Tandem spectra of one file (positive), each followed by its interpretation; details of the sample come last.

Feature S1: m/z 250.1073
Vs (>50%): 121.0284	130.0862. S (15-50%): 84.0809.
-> Likely formula C13H15NO4 ([M+H]+, ion C13H16NO4+). RT = 2.6 min.
Candidates for C13H15NO4 [M+H]+, with the chance of each: 1-(4-hydroxybenzoyl)piperidine-2-carboxylic acid, O=C(O)C1CCCCN1C(=O)c1ccc(O)cc1 (12%) | 1-(4-hydroxybenzoyl)-2-methylpyrrolidine-2-carboxylic acid, CC1(C(=O)O)CCCN1C(=O)c1ccc(O)cc1 (5%) | something else (83%)
Annotated peaks: 130.0862: C6H12NO2+ loss of C7H4O2 | 121.0284: C7H5O2+ loss of C6H11NO2 | 84.0809: C5H10N+ loss of C8H6O4

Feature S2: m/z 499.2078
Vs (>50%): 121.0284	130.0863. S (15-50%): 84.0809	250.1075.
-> Ion formula C26H31N2O8+; adduct and structure open. RT = 2.6 min.
Candidates for C13H15NO4 [2M+H]+, with the chance of each: 1-(4-hydroxybenzoyl)piperidine-2-carboxylic acid, O=C(O)C1CCCCN1C(=O)c1ccc(O)cc1 (23%) | 1-[(4-hydroxybenzoyl)amino]cyclopentane-1-carboxylic acid, O=C(NC1(C(=O)O)CCCC1)c1ccc(O)cc1 (8%) | 1-(4-hydroxybenzoyl)-2-methylpyrrolidine-2-carboxylic acid, CC1(C(=O)O)CCCN1C(=O)c1ccc(O)cc1 (3%) | something else (66%)
Annotated peaks: 250.1075: C13H16NO4+ | 130.0863: C6H12NO2+ | 121.0284: C7H5O2+ | 84.0809: C5H10N+

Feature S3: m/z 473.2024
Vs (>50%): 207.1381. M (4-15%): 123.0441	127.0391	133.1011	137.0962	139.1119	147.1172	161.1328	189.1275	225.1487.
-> Ion formula C22H33O11+; adduct and structure open. RT = 2.6 min.
Annotated peaks: 225.1487: C13H21O3+ | 207.1381: C13H19O2+ | 189.1275: C13H17O+ | 161.1328: C12H17+ | 147.1172: C11H15+ | 139.1119: C9H15O+ | 137.0962: C9H13O+ | 133.1011: C10H13+ | 127.0391: C6H7O3+ | 123.0441: C7H7O2+

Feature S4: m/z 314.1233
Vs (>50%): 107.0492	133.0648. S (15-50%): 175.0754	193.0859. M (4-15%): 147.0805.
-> Ion formula C14H20NO7+; adduct and structure open. RT = 2.6 min.
Annotated peaks: 193.0859: C11H13O3+ loss of C3H7NO4 | 175.0754: C11H11O2+ loss of C3H9NO5 | 147.0805: C10H11O+ loss of C4H9NO6 | 133.0648: C9H9O+ loss of C5H11NO6 | 107.0492: C7H7O+

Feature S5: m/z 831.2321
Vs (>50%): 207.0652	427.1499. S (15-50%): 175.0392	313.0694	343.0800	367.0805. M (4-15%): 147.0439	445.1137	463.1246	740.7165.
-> Likely formula C39H42O20 ([M+H]+, ion C39H43O20+). RT = 2.6 min.
Candidates for C39H42O20 [M+H]+, with the chance of each: 7-O-(6-sinapoylglucosyl)isoscoparin, COc1cc(-c2cc(=O)c3c(O)c(C4OC(CO)C(O)C(O)C4O)c(OC4OC(COC(=O)C=Cc5cc(OC)c(O)c(OC)c5)C(O)C(O)C4O)cc3o2)ccc1O (22%) | COc1cc(-c2cc(=O)c3c(O)c(C4OC(CO)C(O)C(O)C4OC4OC(COC(=O)C=Cc5cc(OC)c(O)c(OC)c5)C(O)C(O)C4O)c(O)cc3o2)ccc1O (in silico) (12%) | something else (66%)
Annotated peaks: 463.1246: C22H23O11+ | 445.1137: C22H21O10+ | 427.1499: C34H19+ | 367.0805: C20H15O7+ | 207.0652: C11H11O4+ | 175.0392: C10H7O3+ | 147.0439: C9H7O2+

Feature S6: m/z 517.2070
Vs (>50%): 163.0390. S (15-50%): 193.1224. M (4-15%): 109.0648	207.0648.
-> Ion formula C27H33O10+; adduct and structure open. RT = 2.6 min.
Annotated peaks: 207.0648: C11H11O4+ | 193.1224: C12H17O2+ | 163.0390: C9H7O3+ | 109.0648: C7H9O+

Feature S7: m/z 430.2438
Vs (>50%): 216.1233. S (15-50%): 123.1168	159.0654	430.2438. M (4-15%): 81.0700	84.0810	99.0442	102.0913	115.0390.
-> Ion formula C21H36NO8+; adduct and structure open. Class: Carboxylic acids and derivatives. RT = 2.6 min.
Annotated peaks: 430.2438: C21H36NO8+ (precursor) | 216.1233: C10H18NO4+ | 159.0654: C7H11O4+ | 123.1168: C9H15+ | 115.0390: C5H7O3+ | 102.0913: C5H12NO+ | 99.0442: C5H7O2+ | 84.0810: C5H10N+ | 81.0700: C6H9+

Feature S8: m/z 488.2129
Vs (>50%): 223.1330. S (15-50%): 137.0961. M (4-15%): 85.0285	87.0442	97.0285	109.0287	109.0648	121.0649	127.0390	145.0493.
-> Likely formula C22H30O11 ([M+NH4]+, ion C22H34NO11+). RT = 2.6 min.
Annotated peaks: 223.1330: C13H19O3+ | 145.0493: C6H9O4+ | 137.0961: C9H13O+ | 127.0390: C6H7O3+ | 121.0649: C8H9O+ | 109.0648: C7H9O+ | 109.0287: C6H5O2+ | 97.0285: C5H5O2+ | 87.0442: C4H7O2+ | 85.0285: C4H5O2+

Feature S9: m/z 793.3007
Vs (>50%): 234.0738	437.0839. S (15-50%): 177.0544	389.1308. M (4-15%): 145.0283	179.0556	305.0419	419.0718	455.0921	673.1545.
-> Unknown. RT = 2.6 min

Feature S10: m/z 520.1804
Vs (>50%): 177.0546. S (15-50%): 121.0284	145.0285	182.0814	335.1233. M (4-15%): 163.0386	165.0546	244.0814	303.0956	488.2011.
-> Likely formula C25H29NO11 ([M+H]+, ion C25H30NO11+). RT = 2.7 min.
Annotated peaks: 244.0814: C10H14NO6+ | 182.0814: C9H12NO3+ | 177.0546: C10H9O3+ | 165.0546: C9H9O3+ | 163.0386: C9H7O3+ | 145.0285: C9H5O2+ | 121.0284: C7H5O2+

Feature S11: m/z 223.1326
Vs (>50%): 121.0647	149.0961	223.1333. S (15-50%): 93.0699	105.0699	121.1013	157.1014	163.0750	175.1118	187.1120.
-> Ion formula C13H19O3+; adduct and structure open. RT = 2.7 min.
Annotated peaks: 223.1333: C13H19O3+ (precursor) | 187.1120: C13H15O+ loss of 2 H2O | 175.1118: C12H15O+ loss of CH4O2 | 163.0750: C10H11O2+ loss of C3H8O | 157.1014: C12H13+ loss of CH6O3 | 149.0961: C10H13O+ loss of C3H6O2 | 121.1013: C9H13+ loss of C4H6O3 | 121.0647: C8H9O+ loss of C5H10O2 | 105.0699: C8H9+ loss of C5H10O3 | 93.0699: C7H9+ loss of C6H10O3

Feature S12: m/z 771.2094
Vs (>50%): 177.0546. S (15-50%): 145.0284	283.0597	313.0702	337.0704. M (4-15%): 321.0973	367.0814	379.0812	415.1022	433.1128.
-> Ion formula C37H39O18+; adduct and structure open. RT = 2.7 min.
Annotated peaks: 433.1128: C21H21O10+ | 415.1022: C21H19O9+ | 379.0812: C21H15O7+ | 367.0814: C20H15O7+ | 337.0704: C19H13O6+ | 321.0973: C16H17O7+ | 313.0702: C17H13O6+ | 283.0597: C16H11O5+ | 177.0546: C10H9O3+ | 145.0284: C9H5O2+

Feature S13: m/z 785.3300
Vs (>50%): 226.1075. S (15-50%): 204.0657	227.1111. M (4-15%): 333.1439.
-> Not annotated. RT = 2.7 min

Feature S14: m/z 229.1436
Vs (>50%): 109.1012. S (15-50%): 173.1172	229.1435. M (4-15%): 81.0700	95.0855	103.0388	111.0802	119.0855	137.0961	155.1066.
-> Likely formula C12H20O4 ([M+H]+, ion C12H21O4+). RT = 2.7 min.
Annotated peaks: 229.1435: C12H21O4+ (precursor) | 173.1172: C9H17O3+ loss of C3H4O | 155.1066: C9H15O2+ loss of C3H6O2 | 137.0961: C9H13O+ loss of C3H8O3 | 119.0855: C9H11+ loss of C3H10O4 | 111.0802: C7H11O+ loss of C5H10O3 | 109.1012: C8H13+ loss of C4H8O4 | 103.0388: C4H7O3+ loss of C8H14O | 95.0855: C7H11+ loss of C5H10O4 | 81.0700: C6H9+ loss of C6H12O4

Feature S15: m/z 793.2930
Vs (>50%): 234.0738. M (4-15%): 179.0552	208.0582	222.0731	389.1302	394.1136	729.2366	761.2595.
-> No annotation. RT = 2.8 min

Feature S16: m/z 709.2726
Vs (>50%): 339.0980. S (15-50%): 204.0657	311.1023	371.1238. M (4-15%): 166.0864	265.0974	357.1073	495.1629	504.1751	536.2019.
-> No annotation. RT = 2.8 min

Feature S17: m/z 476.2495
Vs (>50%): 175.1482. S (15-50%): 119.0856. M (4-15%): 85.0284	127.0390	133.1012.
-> Likely formula C22H34O10 ([M+NH4]+, ion C22H38NO10+). RT = 2.8 min.
Candidates for C22H34O10 [M+NH4]+, with the chance of each: CC1=CC(=O)CC(C)(C)C1CCC(C)OC1OC(COC(=O)CC(=O)O)C(O)C(O)C1O (26%) | something else (74%)
Annotated peaks: 175.1482: C13H19+ | 133.1012: C10H13+ | 127.0390: C6H7O3+ | 119.0856: C9H11+ | 85.0284: C4H5O2+

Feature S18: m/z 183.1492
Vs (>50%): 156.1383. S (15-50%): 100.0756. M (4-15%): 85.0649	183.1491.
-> Likely formula C10H18N2O ([M+H]+, ion C10H19N2O+). RT = 2.9 min.
Annotated peaks: 183.1491: C10H19N2O+ (precursor) | 156.1383: C9H18NO+ loss of HCN | 100.0756: C5H10NO+ loss of C5H9N | 85.0649: C5H9O+ loss of C5H10N2

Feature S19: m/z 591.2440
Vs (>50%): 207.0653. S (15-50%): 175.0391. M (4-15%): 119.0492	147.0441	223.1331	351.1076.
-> Ion formula C30H39O12+; adduct and structure open. RT = 2.9 min.
Annotated peaks: 351.1076: C17H19O8+ | 223.1331: C13H19O3+ | 207.0653: C11H11O4+ | 175.0391: C10H7O3+ | 147.0441: C9H7O2+ | 119.0492: C8H7O+

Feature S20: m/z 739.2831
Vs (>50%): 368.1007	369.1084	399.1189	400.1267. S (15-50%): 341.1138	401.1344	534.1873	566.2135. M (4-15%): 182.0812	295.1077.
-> Unassigned. RT = 2.9 min

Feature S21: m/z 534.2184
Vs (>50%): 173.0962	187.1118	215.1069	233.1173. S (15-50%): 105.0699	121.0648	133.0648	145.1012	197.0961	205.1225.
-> Likely formula C23H32O13 ([M+NH4]+, ion C23H36NO13+). RT = 2.9 min.
Annotated peaks: 233.1173: C14H17O3+ | 215.1069: C14H15O2+ | 205.1225: C13H17O2+ | 197.0961: C14H13O+ | 187.1118: C13H15O+ | 173.0962: C12H13O+ | 145.1012: C11H13+ | 133.0648: C9H9O+ | 121.0648: C8H9O+ | 105.0699: C8H9+

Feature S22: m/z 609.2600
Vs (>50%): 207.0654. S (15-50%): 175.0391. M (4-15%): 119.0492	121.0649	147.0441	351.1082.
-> No annotation. RT = 2.9 min

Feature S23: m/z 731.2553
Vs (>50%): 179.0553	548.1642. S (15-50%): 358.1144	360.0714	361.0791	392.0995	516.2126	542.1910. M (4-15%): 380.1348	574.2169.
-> No annotation. RT = 3.0 min

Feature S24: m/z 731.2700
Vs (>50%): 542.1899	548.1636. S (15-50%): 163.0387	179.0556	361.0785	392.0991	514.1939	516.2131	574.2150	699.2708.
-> No confident match or formula. RT = 3.0 min

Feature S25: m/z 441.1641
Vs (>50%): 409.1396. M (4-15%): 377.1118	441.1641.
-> Unassigned. RT = 3.0 min

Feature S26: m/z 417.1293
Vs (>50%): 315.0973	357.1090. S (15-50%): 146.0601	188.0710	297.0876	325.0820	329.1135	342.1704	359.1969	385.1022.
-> Likely formula C20H20N2O8 ([M+H]+, ion C20H21N2O8+). RT = 3.0 min.
Annotated peaks: 385.1022: C19H17N2O7+ loss of CH4O | 357.1090: C18H17N2O6+ loss of C2H4O2 | 329.1135: C17H17N2O5+ loss of C3H4O3 | 325.0820: C17H13N2O5+ loss of C3H8O3 | 315.0973: C16H15N2O5+ loss of C4H6O3 | 297.0876: C16H13N2O4+ loss of C4H8O4 | 188.0710: C11H10NO2+ | 146.0601: C9H8NO+

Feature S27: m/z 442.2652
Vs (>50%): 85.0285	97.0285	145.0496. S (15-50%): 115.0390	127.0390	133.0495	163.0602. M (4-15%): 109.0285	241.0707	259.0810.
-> Neutral formula C19H36O10 ([M+NH4]+); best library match 2-octoxy-6-[[(2S,3R,4S,5R)-3,4,5-trihydroxyoxan-2-yl]oxymethyl]oxane-3,4,5-triol, SMILES CCCCCCCCOC1OC(COC2OCC(O)C(O)C2O)C(O)C(O)C1O. Regioisomers cannot be ruled out by MS2. RT = 3.1 min.
Annotated peaks: 241.0707: C11H13O6+ | 163.0602: C6H11O5+ | 145.0496: C6H9O4+ | 133.0495: C5H9O4+ | 127.0390: C6H7O3+ | 115.0390: C5H7O3+ | 109.0285: C6H5O2+ | 97.0285: C5H5O2+ | 85.0285: C4H5O2+

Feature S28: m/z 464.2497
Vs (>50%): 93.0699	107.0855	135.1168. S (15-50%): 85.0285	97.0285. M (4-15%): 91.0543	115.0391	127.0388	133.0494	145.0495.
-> C21H34O10, [M+NH4]+: CC1(C)C2CC=C(COC3OC(COC4OCC(O)(CO)C4O)C(O)C(O)C3O)C1C2 or an isomer (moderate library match). RT = 3.1 min.
Annotated peaks: 145.0495: C6H9O4+ | 135.1168: C10H15+ | 133.0494: C5H9O4+ | 127.0388: C6H7O3+ | 115.0391: C5H7O3+ | 107.0855: C8H11+ | 97.0285: C5H5O2+ | 93.0699: C7H9+ | 91.0543: C7H7+ | 85.0285: C4H5O2+

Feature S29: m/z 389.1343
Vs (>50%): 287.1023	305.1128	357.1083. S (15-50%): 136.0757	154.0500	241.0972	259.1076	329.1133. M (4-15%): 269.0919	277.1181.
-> Likely formula C19H20N2O7 ([M+H]+, ion C19H21N2O7+). RT = 3.1 min.
Annotated peaks: 357.1083: C18H17N2O6+ loss of CH4O | 329.1133: C17H17N2O5+ loss of C2H4O2 | 305.1128: C15H17N2O5+ loss of C4H4O2 | 287.1023: C15H15N2O4+ loss of C4H6O3 | 277.1181: C14H17N2O4+ loss of C5H4O3 | 269.0919: C15H13N2O3+ loss of C4H8O4 | 259.1076: C14H15N2O3+ loss of C5H6O4 | 241.0972: C14H13N2O2+ loss of C5H8O5 | 154.0500: C7H8NO3+ | 136.0757: C8H10NO+

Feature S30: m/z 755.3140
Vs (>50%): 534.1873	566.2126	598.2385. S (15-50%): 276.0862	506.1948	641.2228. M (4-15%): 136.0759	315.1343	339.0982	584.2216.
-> Not annotated. RT = 3.1 min

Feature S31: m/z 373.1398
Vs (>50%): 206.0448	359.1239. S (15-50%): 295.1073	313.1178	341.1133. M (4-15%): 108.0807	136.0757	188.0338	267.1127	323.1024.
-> Likely formula C19H20N2O6 ([M+H]+, ion C19H21N2O6+). RT = 3.1 min.
Annotated peaks: 359.1239: C18H19N2O6+ loss of CH2 | 341.1133: C18H17N2O5+ loss of CH4O | 323.1024: C18H15N2O4+ loss of CH6O2 | 313.1178: C17H17N2O4+ loss of C2H4O2 | 295.1073: C17H15N2O3+ loss of C2H6O3 | 267.1127: C16H15N2O2+ loss of C3H6O4 | 206.0448: C10H8NO4+ loss of C9H13NO2 | 188.0338: C10H6NO3+ loss of C9H15NO3 | 136.0757: C8H10NO+ | 108.0807: C7H10N+

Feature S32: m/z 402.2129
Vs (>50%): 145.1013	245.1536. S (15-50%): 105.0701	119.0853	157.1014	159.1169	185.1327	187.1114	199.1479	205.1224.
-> Likely formula C19H28O8 ([M+NH4]+, ion C19H32NO8+). RT = 3.1 min.
Annotated peaks: 245.1536: C16H21O2+ loss of C3H11NO6 | 205.1224: C13H17O2+ loss of C6H15NO6 | 199.1479: C15H19+ | 187.1114: C13H15O+ | 185.1327: C14H17+ | 159.1169: C12H15+ | 157.1014: C12H13+ | 145.1013: C11H13+ | 119.0853: C9H11+ | 105.0701: C8H9+

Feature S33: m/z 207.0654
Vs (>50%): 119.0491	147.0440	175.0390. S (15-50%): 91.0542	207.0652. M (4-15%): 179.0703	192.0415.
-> Ion formula C11H11O4+; adduct and structure open. RT = 3.2 min.
Annotated peaks: 207.0652: C11H11O4+ (precursor) | 179.0703: C10H11O3+ loss of CO | 175.0390: C10H7O3+ loss of CH4O | 147.0440: C9H7O2+ loss of C2H4O2 | 119.0491: C8H7O+ loss of C3H4O3 | 91.0542: C7H7+ loss of C4H4O4

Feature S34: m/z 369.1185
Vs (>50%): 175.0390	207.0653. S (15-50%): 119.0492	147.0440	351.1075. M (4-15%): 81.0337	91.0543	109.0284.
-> Ion formula C17H21O9+; adduct and structure open. RT = 3.2 min.
Annotated peaks: 351.1075: C17H19O8+ loss of H2O | 207.0653: C11H11O4+ loss of C6H10O5 | 175.0390: C10H7O3+ loss of C7H14O6 | 147.0440: C9H7O2+ | 119.0492: C8H7O+ | 109.0284: C6H5O2+ | 91.0543: C7H7+ | 81.0337: C5H5O+

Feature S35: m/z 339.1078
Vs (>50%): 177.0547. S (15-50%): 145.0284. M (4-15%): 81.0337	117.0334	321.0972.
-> Ion formula C16H19O8+; adduct and structure open. RT = 3.2 min.
Annotated peaks: 321.0972: C16H17O7+ loss of H2O | 177.0547: C10H9O3+ loss of C6H10O5 | 145.0284: C9H5O2+ loss of C7H14O6 | 117.0334: C8H5O+ | 81.0337: C5H5O+

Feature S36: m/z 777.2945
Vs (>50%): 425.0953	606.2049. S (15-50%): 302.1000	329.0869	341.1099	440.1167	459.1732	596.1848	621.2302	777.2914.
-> Not annotated. RT = 3.2 min

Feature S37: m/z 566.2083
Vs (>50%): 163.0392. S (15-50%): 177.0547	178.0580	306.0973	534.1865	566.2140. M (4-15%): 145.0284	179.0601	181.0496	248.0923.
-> Unassigned. RT = 3.3 min

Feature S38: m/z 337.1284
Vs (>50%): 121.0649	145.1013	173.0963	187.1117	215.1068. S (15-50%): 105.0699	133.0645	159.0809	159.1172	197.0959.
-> Ion formula C17H21O7+; adduct and structure open. RT = 3.3 min.
Annotated peaks: 215.1068: C14H15O2+ loss of C3H6O5 | 197.0959: C14H13O+ loss of C3H8O6 | 187.1117: C13H15O+ loss of C4H6O6 | 173.0963: C12H13O+ loss of C5H8O6 | 159.1172: C12H15+ loss of C5H6O7 | 159.0809: C11H11O+ loss of C6H10O6 | 145.1013: C11H13+ loss of C6H8O7 | 133.0645: C9H9O+ | 121.0649: C8H9O+ | 105.0699: C8H9+

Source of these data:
Organism or sample type: Cucumis melo (melon)
Mass spectrometer: Q Exactive
Material: leaves
Time: 5 days
Treatment: Pseudomonas chlororaphis 1606 alone
Project: bacterized leaves
